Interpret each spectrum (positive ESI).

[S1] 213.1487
(67.0547,61) = C5H7+
(69.0703,19) = C5H9+
(79.0545,24) = C6H7+
(81.0701,100) = C6H9+
(83.0858,26) = C6H11+
(91.0544,17) = C7H7+
(93.0700,63) = C7H9+
(95.0857,28) = C7H11+
(97.0649,15) = C6H9O+
(107.0857,36) = C8H11+
(117.0700,14) = C9H9+ loss of C3H12O3
(121.1013,21)
(131.0857,14) = C10H11+ loss of C2H10O3
(133.1013,28) = C10H13+ loss of C2H8O3
(135.1170,29) = C10H15+ loss of C2H6O3
(149.1327,62) = C11H17+ loss of CH2O2 + H2O
(159.1171,33) = C12H15+ loss of 3 H2O
(195.1382,17) = C12H19O2+ loss of H2O
The ion is C12H21O3+. (p = 1.00). Retention 466 s.

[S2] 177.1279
(67.0547,8) = C5H7+
(79.0546,9) = C6H7+ loss of C6H10O
(81.0702,14) = C6H9+ loss of C6H8O
(91.0544,10) = C7H7+ loss of C5H10O
(93.0700,23) = C7H9+ loss of C5H8O
(95.0493,4) = C6H7O+ loss of C6H10
(97.0649,4) = C6H9O+ loss of C6H8
(105.0701,5) = C8H9+ loss of C4H8O
(107.0857,6) = C8H11+ loss of C4H6O
(117.0700,13) = C9H9+ loss of C3H8O
(121.1015,5)
(128.9510,4)
(131.0857,13) = C10H11+ loss of C2H6O
(133.1013,24) = C10H13+ loss of C2H4O
(135.1168,7) = C10H15+ loss of C2H2O
(149.1327,13) = C11H17+ loss of CO
(159.1171,42) = C12H15+ loss of H2O
(177.1277,100) = C12H17O+ (precursor)
The ion is C12H17O+. (p = 1.00). Retention 467 s.

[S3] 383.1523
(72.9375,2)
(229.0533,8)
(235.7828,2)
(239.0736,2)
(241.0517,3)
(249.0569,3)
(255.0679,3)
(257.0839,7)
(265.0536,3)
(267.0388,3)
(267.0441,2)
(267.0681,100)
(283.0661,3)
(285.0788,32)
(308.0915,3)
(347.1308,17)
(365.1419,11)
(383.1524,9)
Level 4: C21H24N2O3P+. Retention 468 s.

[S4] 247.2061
(67.0547,12) = C5H7+
(79.0546,10) = C6H7+
(81.0701,28) = C6H9+
(93.0700,19) = C7H9+
(95.0855,16) = C7H11+
(107.0856,16) = C8H11+
(109.0648,10) = C7H9O+
(109.1017,19) = C8H13+
(119.0860,10) = C9H11+
(121.1018,19)
(133.1016,8) = C10H13+
(135.1169,14) = C10H15+
(137.0962,10) = C9H13O+
(145.1017,8) = C11H13+
(147.1169,9) = C11H15+
(159.1170,11) = C12H15+ loss of C5H12O
(229.1961,28) = C17H25+ loss of H2O
(247.2060,100) = C17H27O+ (precursor)
The ion is C17H27O+. (p = 1.00). Retention 468 s.

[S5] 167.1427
(55.0548,12) = C4H7+
(67.0547,14) = C5H7+
(69.0703,38) = C5H9+ loss of C6H10O
(71.0496,8) = C4H7O+ loss of C7H12
(79.0545,7) = C6H7+ loss of C5H12O
(81.0702,28) = C6H9+ loss of C5H10O
(83.0858,46) = C6H11+ loss of C5H8O
(84.9600,9)
(93.0700,26) = C7H9+ loss of C4H10O
(95.0856,12) = C7H11+ loss of C4H8O
(97.0650,14) = C6H9O+ loss of C5H10
(107.0857,26) = C8H11+ loss of C3H8O
(109.1012,6) = C8H13+ loss of C3H6O
(111.0806,16) = C7H11O+ loss of C4H8
(121.1013,15)
(123.1168,5) = C9H15+ loss of C2H4O
(149.1327,100) = C11H17+ loss of H2O
(167.1430,99) = C11H19O+ (precursor)
The ion is C11H19O+. (p = 1.00). Retention 469 s.

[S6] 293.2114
(67.0547,16) = C5H7+
(79.0545,12) = C6H7+
(81.0701,32) = C6H9+
(91.0544,12) = C7H7+
(93.0701,15) = C7H9+
(95.0857,17) = C7H11+
(105.0700,19) = C8H9+
(107.0857,27) = C8H11+
(109.1014,12) = C8H13+
(119.0857,20) = C9H11+
(121.1013,14)
(133.1013,23) = C10H13+
(145.1014,14) = C11H13+
(147.1170,18) = C11H15+
(149.0963,14) = C10H13O+
(257.1903,17) = C18H25O+ loss of 2 H2O
(275.2010,100) = C18H27O2+ loss of H2O
(293.2114,23) = C18H29O3+ (precursor)
The ion is C18H29O3+. Class: Fatty Acyls. Possibly formed in the source. (p = 1.00). Retention 469 s.

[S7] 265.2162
(67.0547,76) = C5H7+
(69.0702,7) = C5H9+
(79.0547,8) = C6H7+
(81.0701,77) = C6H9+
(93.0700,7) = C7H9+
(95.0857,97) = C7H11+
(107.0856,9) = C8H11+
(109.1014,100) = C8H13+
(123.1168,52) = C9H15+
(133.1010,7) = C10H13+
(135.1165,10) = C10H15+
(137.1329,10) = C10H17+
(145.1018,8) = C11H13+
(147.1176,7) = C11H15+
(173.1330,9)
(191.1437,8) = C13H19O+ loss of C4H10O
(247.2063,9) = C17H27O+ loss of H2O
(265.2166,91) = C17H29O2+ (precursor)
The ion is C17H29O2+. Class: Fatty Acyls. (p = 1.00). Retention 469 s.

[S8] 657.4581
(67.0546,10) = C5H7+
(81.0701,23) = C6H9+
(93.0700,11) = C7H9+
(95.0858,10) = C7H11+
(105.0701,8) = C8H9+
(107.0858,12) = C8H11+
(119.0857,11) = C9H11+
(133.1013,22) = C10H13+
(135.1168,8) = C10H15+
(149.0961,8) = C10H13O+
(149.1328,24) = C11H17+
(159.1173,17) = C12H15+
(177.1278,10) = C12H17O+
(195.1381,63) = C12H19O2+
(213.1487,29) = C12H21O3+
(257.1906,11) = C18H25O+
(275.2010,100) = C18H27O2+
(293.2111,24) = C18H29O3+
The ion is C36H65O10+. Class: Fatty Acyls. (p = 0.98). Retention 470 s.

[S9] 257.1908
(67.0547,11) = C5H7+
(81.0700,13) = C6H9+
(95.0857,14) = C7H11+
(117.0700,10) = C9H9+
(131.0857,39) = C10H11+
(143.0856,13) = C11H11+
(145.1013,60) = C11H13+
(157.1013,26) = C12H13+
(159.1172,41) = C12H15+ loss of C6H10O
(171.1170,16) = C13H15+ loss of C5H10O
(173.1326,16) = C13H17+ loss of C5H8O
(183.1169,10) = C14H15+ loss of C4H10O
(197.1328,15) = C15H17+ loss of C3H8O
(229.1344,14)
(239.1809,43)
(240.2324,59)
(242.1056,18)
(257.1903,100) = C18H25O+ (precursor)
The ion is C18H25O+. (p = 1.00). Retention 471 s.

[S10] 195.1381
(67.0547,64) = C5H7+
(69.0703,17) = C5H9+
(79.0545,29) = C6H7+
(81.0338,17) = C5H5O+
(81.0702,100) = C6H9+
(83.0858,16) = C6H11+
(91.0543,28) = C7H7+
(93.0700,65) = C7H9+
(95.0856,34) = C7H11+
(107.0857,31) = C8H11+ loss of C4H8O2
(117.0700,19) = C9H9+ loss of C3H10O2
(131.0857,18) = C10H11+ loss of C2H8O2
(133.1013,44) = C10H13+ loss of C2H6O2
(135.1170,55) = C10H15+ loss of C2H4O2
(149.1327,43) = C11H17+ loss of CH2O2
(159.1171,32) = C12H15+ loss of 2 H2O
(177.1277,25) = C12H17O+ loss of H2O
(195.1382,55) = C12H19O2+ (precursor)
The ion is C12H19O2+. (p = 1.00). Retention 471 s.

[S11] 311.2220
(67.0547,17) = C5H7+
(81.0701,29) = C6H9+
(91.0544,11) = C7H7+
(93.0700,18) = C7H9+
(95.0856,23) = C7H11+
(105.0701,17) = C8H9+
(107.0857,18) = C8H11+
(109.1014,15) = C8H13+
(119.0856,21) = C9H11+
(121.1014,17)
(131.0856,11) = C10H11+
(133.1013,25) = C10H13+
(145.1012,14) = C11H13+
(147.1170,18) = C11H15+
(159.1169,13) = C12H15+
(257.1900,15) = C18H25O+ loss of 3 H2O
(275.2009,100) = C18H27O2+ loss of 2 H2O
(293.2114,16) = C18H29O3+ loss of H2O
The ion is C18H31O4+. Class: Fatty Acyls. Possibly formed in the source. (p = 1.00). Retention 471 s.

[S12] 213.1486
(67.0547,66) = C5H7+
(69.0703,20) = C5H9+
(79.0545,25) = C6H7+
(81.0701,100) = C6H9+
(83.0857,28) = C6H11+
(91.0543,16) = C7H7+
(93.0700,67) = C7H9+
(95.0857,27) = C7H11+
(97.0650,16) = C6H9O+
(107.0856,40) = C8H11+
(121.1013,21)
(131.0857,15) = C10H11+ loss of C2H10O3
(133.1013,29) = C10H13+ loss of C2H8O3
(135.1169,32) = C10H15+ loss of C2H6O3
(149.1327,63) = C11H17+ loss of CH2O2 + H2O
(159.1171,32) = C12H15+ loss of 3 H2O
(177.1277,14) = C12H17O+ loss of 2 H2O
(195.1381,21) = C12H19O2+ loss of H2O
The ion is C12H21O3+. (p = 1.00). Retention 472 s.

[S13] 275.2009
(67.0547,6) = C5H7+
(79.0545,6) = C6H7+
(81.0702,10) = C6H9+
(91.0544,13) = C7H7+
(93.0700,9) = C7H9+
(95.0857,8) = C7H11+
(105.0700,22) = C8H9+
(107.0857,8) = C8H11+
(119.0857,22) = C9H11+
(121.1013,7)
(131.0857,8) = C10H11+
(133.1013,29) = C10H13+
(145.1013,9) = C11H13+
(147.1170,18) = C11H15+
(159.1170,8) = C12H15+
(239.1796,5) = C18H23+ loss of 2 H2O
(257.1905,10) = C18H25O+ loss of H2O
(275.2010,100) = C18H27O2+ (precursor)
The ion is C18H27O2+. Class: Fatty Acyls. Possibly formed in the source. (p = 1.00). Retention 472 s.

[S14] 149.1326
(55.0549,1)
(67.0547,18) = C5H7+ loss of C6H10
(69.0703,5) = C5H9+ loss of C6H8
(76.0267,1)
(79.0546,14) = C6H7+ loss of C5H10
(81.0701,38) = C6H9+ loss of C5H8
(83.0857,3) = C6H11+ loss of C5H6
(89.0897,1)
(91.0543,2) = C7H7+ loss of C4H10
(93.0700,35) = C7H9+ loss of C4H8
(95.0487,1)
(95.0856,5) = C7H11+ loss of C4H6
(96.9560,1)
(101.9392,1)
(107.0493,2)
(107.0856,37) = C8H11+ loss of C3H6
(121.1013,15)
(149.1327,100) = C11H17+ (precursor)
The ion is C11H17+. (p = 1.00). Retention 473 s.

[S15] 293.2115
(67.0547,17) = C5H7+
(81.0701,31) = C6H9+
(91.0543,14) = C7H7+
(93.0700,15) = C7H9+
(95.0856,20) = C7H11+
(105.0700,21) = C8H9+
(107.0857,27) = C8H11+
(119.0857,21) = C9H11+
(121.1013,15)
(131.0857,13) = C10H11+
(133.1013,26) = C10H13+
(145.1014,15) = C11H13+
(147.1170,21) = C11H15+
(149.0963,14) = C10H13O+
(163.1119,14) = C11H15O+
(257.1902,19) = C18H25O+ loss of 2 H2O
(275.2009,100) = C18H27O2+ loss of H2O
(293.2114,24) = C18H29O3+ (precursor)
The ion is C18H29O3+. Class: Fatty Acyls. (p = 1.00). Retention 474 s.

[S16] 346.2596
(67.0547,27) = C5H7+
(69.0703,17) = C5H9+
(79.0545,16) = C6H7+
(81.0702,49) = C6H9+
(93.0700,27) = C7H9+
(95.0858,19) = C7H11+
(107.0857,36) = C8H11+
(119.0857,24) = C9H11+
(121.1013,31)
(133.1013,37) = C10H13+
(135.1169,20) = C10H15+
(147.1170,19) = C11H15+
(149.1328,33) = C11H17+
(159.1171,25) = C12H15+
(177.1278,17) = C12H17O+
(195.1382,93)
(213.1483,33) = C12H21O3+
(275.2011,100) = C18H27O2+ loss of H9NO3
Ion C18H36NO5+, likely [M+NH4]+ of C18H32O5; structure open. Class: Fatty Acyls. (p = 0.96). Retention 475 s.

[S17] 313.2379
(67.0547,31) = C5H7+
(69.0703,54) = C5H9+
(71.0496,41) = C4H7O+
(79.0545,25) = C6H7+
(81.0702,62) = C6H9+
(93.0701,43) = C7H9+
(95.0857,69) = C7H11+
(97.0651,29) = C6H9O+
(107.0857,45) = C8H11+
(109.1013,32) = C8H13+
(115.0756,55) = C6H11O2+
(121.1013,57)
(135.1170,48) = C10H15+
(147.1170,28) = C11H15+
(149.1326,37) = C11H17+
(173.1328,41)
(209.1543,27)
(277.2169,100) = C18H29O2+ loss of 2 H2O
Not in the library, but it fragments like FA 18:2;O offset by +15.9949 = +O. That gives C18H32O4 ([M+H]+). The scaffold is a hypothesis. Retention 476 s.

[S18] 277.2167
(67.0547,13) = C5H7+
(79.0545,19) = C6H7+
(81.0701,21) = C6H9+
(93.0701,36) = C7H9+
(95.0856,24) = C7H11+
(107.0857,31) = C8H11+
(109.0650,9) = C7H9O+
(109.1014,9) = C8H13+
(119.0857,12) = C9H11+
(121.1014,37)
(133.1013,9) = C10H13+
(135.1170,30) = C10H15+
(147.1169,10) = C11H15+
(149.1328,19) = C11H17+
(187.1483,11) = C14H19+ loss of C4H10O2
(205.1591,10) = C14H21O+ loss of C4H8O
(259.2063,15) = C18H27O+ loss of H2O
(277.2166,100) = C18H29O2+ (precursor)
The ion is C18H29O2+. (p = 1.00). Retention 476 s.

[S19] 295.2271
(57.0341,28) = C3H5O+
(67.0546,35) = C5H7+
(71.0496,29) = C4H7O+
(79.0545,23) = C6H7+
(81.0702,63) = C6H9+
(93.0701,47) = C7H9+
(95.0857,63) = C7H11+
(107.0857,46) = C8H11+
(109.1013,34) = C8H13+
(119.0856,24) = C9H11+
(121.1014,58)
(135.1169,48) = C10H15+
(147.1170,23) = C11H15+
(149.1327,26) = C11H17+
(187.1483,25)
(259.2059,25) = C18H27O+ loss of 2 H2O
(277.2166,100) = C18H29O2+ loss of H2O
(295.2265,24) = C18H31O3+ (precursor)
The ion is C18H31O3+. (p = 1.00). Retention 477 s.

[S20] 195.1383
(67.0547,61) = C5H7+
(69.0704,16) = C5H9+
(79.0546,33) = C6H7+
(81.0701,100) = C6H9+
(91.0544,28) = C7H7+
(93.0700,63) = C7H9+
(95.0856,37) = C7H11+
(107.0857,29) = C8H11+ loss of C4H8O2
(112.9669,40)
(117.0699,15) = C9H9+ loss of C3H10O2
(121.1011,17)
(131.0854,19) = C10H11+ loss of C2H8O2
(133.1014,52) = C10H13+ loss of C2H6O2
(135.1169,58) = C10H15+ loss of C2H4O2
(149.1328,46) = C11H17+ loss of CH2O2
(159.1172,34) = C12H15+ loss of 2 H2O
(177.1277,25) = C12H17O+ loss of H2O
(195.1383,73) = C12H19O2+ (precursor)
The ion is C12H19O2+. (p = 1.00). Retention 477 s.

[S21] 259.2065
(91.0545,10) = C7H7+
(95.0856,14) = C7H11+
(117.0701,11) = C9H9+
(119.0858,32) = C9H11+
(121.1013,11)
(131.0857,15) = C10H11+
(133.1008,17) = C10H13+
(145.1013,43) = C11H13+
(147.1170,20) = C11H15+
(157.1016,12) = C12H13+
(159.1172,43) = C12H15+
(161.1327,10) = C12H17+ loss of C6H10O
(171.1167,10) = C13H15+ loss of C5H12O
(173.1326,25) = C13H17+ loss of C5H10O
(185.1327,18) = C14H17+ loss of C4H10O
(187.1484,37) = C14H19+ loss of C4H8O
(241.1959,26) = C18H25+ loss of H2O
(259.2061,100) = C18H27O+ (precursor)
The ion is C18H27O+. (p = 1.00). Retention 478 s.

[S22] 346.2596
(67.0546,25) = C5H7+
(79.0543,18) = C6H7+
(81.0702,46) = C6H9+
(93.0699,33) = C7H9+
(95.0858,27) = C7H11+
(107.0857,34) = C8H11+
(119.0857,20) = C9H11+
(121.1011,29)
(131.0855,20) = C10H11+
(133.1014,37) = C10H13+
(135.1168,19) = C10H15+
(147.1168,21) = C11H15+
(149.1327,43) = C11H17+
(159.1173,24) = C12H15+
(195.1382,82)
(213.1483,32) = C12H21O3+
(235.1689,38) = C15H23O2+
(275.2009,100) = C18H27O2+ loss of H9NO3
Ion C18H36NO5+, likely [M+NH4]+ of C18H32O5; structure open. Class: Fatty Acyls. (p = 0.95). Retention 480 s.

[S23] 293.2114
(67.0547,21) = C5H7+
(79.0545,17) = C6H7+
(81.0701,36) = C6H9+
(91.0544,16) = C7H7+
(93.0701,19) = C7H9+
(95.0493,20) = C6H7O+
(95.0857,23) = C7H11+
(105.0700,23) = C8H9+
(107.0857,26) = C8H11+
(119.0856,25) = C9H11+
(121.1012,16)
(133.1013,26) = C10H13+
(145.1014,15) = C11H13+
(147.1169,20) = C11H15+
(149.0963,16) = C10H13O+
(257.1899,16) = C18H25O+ loss of 2 H2O
(275.2010,100) = C18H27O2+ loss of H2O
(293.2106,34) = C18H29O3+ (precursor)
The ion is C18H29O3+. Class: Fatty Acyls. (p = 1.00). Retention 481 s.

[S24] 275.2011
(67.0549,7) = C5H7+
(79.0545,6) = C6H7+
(81.0702,10) = C6H9+
(91.0544,11) = C7H7+
(93.0699,9) = C7H9+
(95.0858,8) = C7H11+
(105.0701,23) = C8H9+
(107.0851,10) = C8H11+
(119.0858,20) = C9H11+
(131.0855,7) = C10H11+
(133.1014,34) = C10H13+
(145.1013,9) = C11H13+
(147.1171,19) = C11H15+
(159.1170,10) = C12H15+
(173.1330,7) = C13H17+
(257.1906,9) = C18H25O+ loss of H2O
(257.2663,7)
(275.2010,100) = C18H27O2+ (precursor)
The ion is C18H27O2+. Class: Fatty Acyls. (p = 1.00). Retention 481 s.

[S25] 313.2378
(67.0547,42) = C5H7+
(69.0703,61) = C5H9+
(71.0494,31) = C4H7O+
(79.0546,34) = C6H7+
(81.0701,74) = C6H9+
(93.0701,54) = C7H9+
(95.0857,65) = C7H11+
(107.0856,55) = C8H11+
(109.1014,41) = C8H13+
(115.0755,44) = C6H11O2+
(121.1014,66)
(133.1011,28) = C10H13+
(135.1171,43) = C10H15+
(147.1175,29) = C11H15+
(149.1327,36) = C11H17+
(173.1331,44)
(277.2168,100) = C18H29O2+ loss of 2 H2O
(295.2281,27) = C18H31O3+ loss of H2O
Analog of FA 18:2;O; mass difference +15.9949, +O. So [M+H]+ of C18H32O4. The link is tentative. Retention 482 s.

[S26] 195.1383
(67.0547,27) = C5H7+
(79.0545,20) = C6H7+
(81.0701,71) = C6H9+
(91.0543,12) = C7H7+
(93.0701,66) = C7H9+
(95.0857,39) = C7H11+
(107.0857,27) = C8H11+ loss of C4H8O2
(112.9669,47)
(121.0651,11) = C8H9O+ loss of C4H10O
(121.1014,19)
(130.9778,11)
(133.1013,27) = C10H13+ loss of C2H6O2
(135.0809,13) = C9H11O+ loss of C3H8O
(135.1170,100) = C10H15+ loss of C2H4O2
(149.1330,28) = C11H17+ loss of CH2O2
(159.1172,31) = C12H15+ loss of 2 H2O
(177.1276,48) = C12H17O+ loss of H2O
(195.1382,43) = C12H19O2+ (precursor)
The ion is C12H19O2+. (p = 1.00). Retention 484 s.

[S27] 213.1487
(67.0547,31) = C5H7+
(69.0702,17) = C5H9+
(79.0545,25) = C6H7+
(81.0701,75) = C6H9+
(83.0857,13) = C6H11+
(85.0287,16) = C4H5O2+
(91.0543,14) = C7H7+
(93.0700,76) = C7H9+
(95.0857,61) = C7H11+
(107.0856,27) = C8H11+
(121.0650,15)
(121.1011,17)
(133.1014,26) = C10H13+ loss of C2H8O3
(135.1170,100) = C10H15+ loss of C2H6O3
(149.1326,49) = C11H17+ loss of CH2O2 + H2O
(159.1169,29) = C12H15+ loss of 3 H2O
(177.1274,40) = C12H17O+ loss of 2 H2O
(195.1381,24) = C12H19O2+ loss of H2O
The ion is C12H21O3+. (p = 1.00). Retention 485 s.

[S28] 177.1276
(79.0545,9) = C6H7+ loss of C6H10O
(81.0702,14) = C6H9+ loss of C6H8O
(91.0545,6) = C7H7+ loss of C5H10O
(93.0700,26) = C7H9+ loss of C5H8O
(95.0857,6) = C7H11+ loss of C5H6O
(105.0700,6) = C8H9+ loss of C4H8O
(107.0856,18) = C8H11+ loss of C4H6O
(117.0700,10) = C9H9+ loss of C3H8O
(121.1013,14)
(128.9509,10)
(131.0857,11) = C10H11+ loss of C2H6O
(133.1013,27) = C10H13+ loss of C2H4O
(135.0807,9) = C9H11O+ loss of C3H6
(135.1170,12) = C10H15+ loss of C2H2O
(135.9456,5)
(149.1328,12) = C11H17+ loss of CO
(159.1170,28) = C12H15+ loss of H2O
(177.1276,100) = C12H17O+ (precursor)
The ion is C12H17O+. (p = 1.00). Retention 485 s.

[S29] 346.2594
(67.0546,28) = C5H7+
(81.0701,21) = C6H9+
(83.0860,13) = C6H11+
(93.0701,14) = C7H9+
(95.0857,22) = C7H11+
(97.1012,16) = C7H13+
(107.0858,17) = C8H11+
(109.1013,55) = C8H13+
(119.0857,16) = C9H11+
(125.0966,16) = C8H13O+
(131.0858,14) = C10H11+
(133.1014,15) = C10H13+
(155.1068,77) = C9H15O2+
(173.1176,100) = C9H17O3+
(189.1127,14) = C9H17O4+
(195.1381,31)
(275.2012,47) = C18H27O2+ loss of H9NO3
(293.2102,16)
The ion is C18H36NO5+. Class: Fatty Acyls. (p = 1.00). Retention 486 s.

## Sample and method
MS platform: Q Exactive
Study design: Common burger ingredients and whole burgers were extracted and profiled by untargeted LC-MS/MS to characterize the food metabolome of a typical human diet. Food types are compared, and two methanol-water ratios were used for some ingredients.
Run details: method: reverse phase C18, positive ESI, Q Exactive; extract: methanol-water 1:1; material: Lettuce
Study: Burger ingredients common human diet
